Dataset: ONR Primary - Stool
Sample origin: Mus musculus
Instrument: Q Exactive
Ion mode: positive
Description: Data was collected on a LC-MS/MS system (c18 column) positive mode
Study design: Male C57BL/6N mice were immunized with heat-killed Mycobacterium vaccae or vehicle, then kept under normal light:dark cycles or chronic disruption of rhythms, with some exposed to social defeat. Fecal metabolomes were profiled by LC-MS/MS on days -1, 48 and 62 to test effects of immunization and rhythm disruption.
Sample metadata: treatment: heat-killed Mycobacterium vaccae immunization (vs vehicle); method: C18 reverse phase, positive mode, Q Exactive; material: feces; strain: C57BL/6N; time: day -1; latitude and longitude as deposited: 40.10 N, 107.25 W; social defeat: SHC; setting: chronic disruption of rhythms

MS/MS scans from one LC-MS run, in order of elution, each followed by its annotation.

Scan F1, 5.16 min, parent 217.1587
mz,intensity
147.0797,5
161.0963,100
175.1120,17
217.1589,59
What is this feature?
Composition C15H21O+; not identified further.
Fragment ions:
  147.0797 C10H11O+ loss of C5H10
  161.0963 C11H13O+ loss of C4H8
  175.1120 C12H15O+ loss of C3H6
  217.1589 precursor

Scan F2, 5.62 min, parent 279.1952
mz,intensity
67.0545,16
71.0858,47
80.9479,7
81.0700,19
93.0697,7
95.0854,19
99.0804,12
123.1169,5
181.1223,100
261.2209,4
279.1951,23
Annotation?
Composition C17H27O3+; not identified further.
Fragment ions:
  67.0545 C5H7+
  71.0858 C5H11+
  81.0700 C6H9+ loss of C11H18O3
  93.0697 C7H9+ loss of C10H18O3
  95.0854 C7H11+ loss of C10H16O3
  99.0804 C6H11O+ loss of C11H16O2
  123.1169 C9H15+ loss of C8H12O3
  181.1223 C11H17O2+ loss of C6H10O
  279.1951 precursor

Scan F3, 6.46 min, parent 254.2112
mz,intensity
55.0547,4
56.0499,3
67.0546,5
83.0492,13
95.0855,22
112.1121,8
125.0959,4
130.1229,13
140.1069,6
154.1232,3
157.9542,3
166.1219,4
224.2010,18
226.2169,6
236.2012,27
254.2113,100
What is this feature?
Composition C15H28NO2+; not identified further.
Fragment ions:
  55.0547 C4H7+ loss of C11H21NO2
  56.0499 C3H6N+ loss of C12H22O2
  67.0546 C5H7+ loss of C10H21NO2
  83.0492 C5H7O+ loss of C10H21NO
  95.0855 C7H11+ loss of C8H17NO2
  112.1121 C7H14N+ loss of C8H14O2
  125.0959 C8H13O+ loss of C7H15NO
  130.1229 C7H16NO+ loss of C8H12O
  140.1069 C8H14NO+ loss of C7H14O
  154.1232 C9H16NO+ loss of C6H12O
  166.1219 C10H16NO+ loss of C5H12O
  224.2010 C14H26NO+ loss of CH2O
  226.2169 C14H28NO+ loss of CO
  236.2012 C15H26NO+ loss of H2O
  254.2113 precursor

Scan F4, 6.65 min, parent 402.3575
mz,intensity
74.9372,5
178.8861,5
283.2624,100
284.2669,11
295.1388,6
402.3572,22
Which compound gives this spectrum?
Composition C23H48NO4+; not identified further.
Fragment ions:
  283.2624 C18H35O2+ loss of C5H13NO2
  402.3572 precursor

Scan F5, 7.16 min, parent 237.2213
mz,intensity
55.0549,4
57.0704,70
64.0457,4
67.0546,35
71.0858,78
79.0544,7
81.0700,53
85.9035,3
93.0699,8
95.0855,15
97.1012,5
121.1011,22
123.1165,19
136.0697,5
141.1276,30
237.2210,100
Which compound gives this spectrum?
Composition C16H29O+; not identified further.
Fragment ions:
  55.0549 C4H7+ loss of C12H22O
  57.0704 C4H9+ loss of C12H20O
  67.0546 C5H7+ loss of C11H22O
  71.0858 C5H11+ loss of C11H18O
  79.0544 C6H7+ loss of C10H22O
  81.0700 C6H9+ loss of C10H20O
  93.0699 C7H9+ loss of C9H20O
  95.0855 C7H11+ loss of C9H18O
  97.1012 C7H13+ loss of C9H16O
  121.1011 C9H13+ loss of C7H16O
  123.1165 C9H15+ loss of C7H14O
  141.1276 C9H17O+ loss of C7H12
  237.2210 precursor

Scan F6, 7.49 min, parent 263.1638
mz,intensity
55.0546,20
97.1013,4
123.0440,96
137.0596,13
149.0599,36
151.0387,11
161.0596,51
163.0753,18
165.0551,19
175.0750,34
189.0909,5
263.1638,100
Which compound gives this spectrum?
Composition C16H23O3+; not identified further.
Fragment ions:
  55.0546 C4H7+
  97.1013 C7H13+ loss of C9H10O3
  123.0440 C7H7O2+ loss of C9H16O
  137.0596 C8H9O2+ loss of C8H14O
  149.0599 C9H9O2+ loss of C7H14O
  151.0387 C8H7O3+ loss of C8H16
  161.0596 C10H9O2+ loss of C6H14O
  163.0753 C10H11O2+ loss of C6H12O
  165.0551 C9H9O3+ loss of C7H14
  175.0750 C11H11O2+ loss of C5H12O
  189.0909 C12H13O2+ loss of C4H10O
  263.1638 precursor
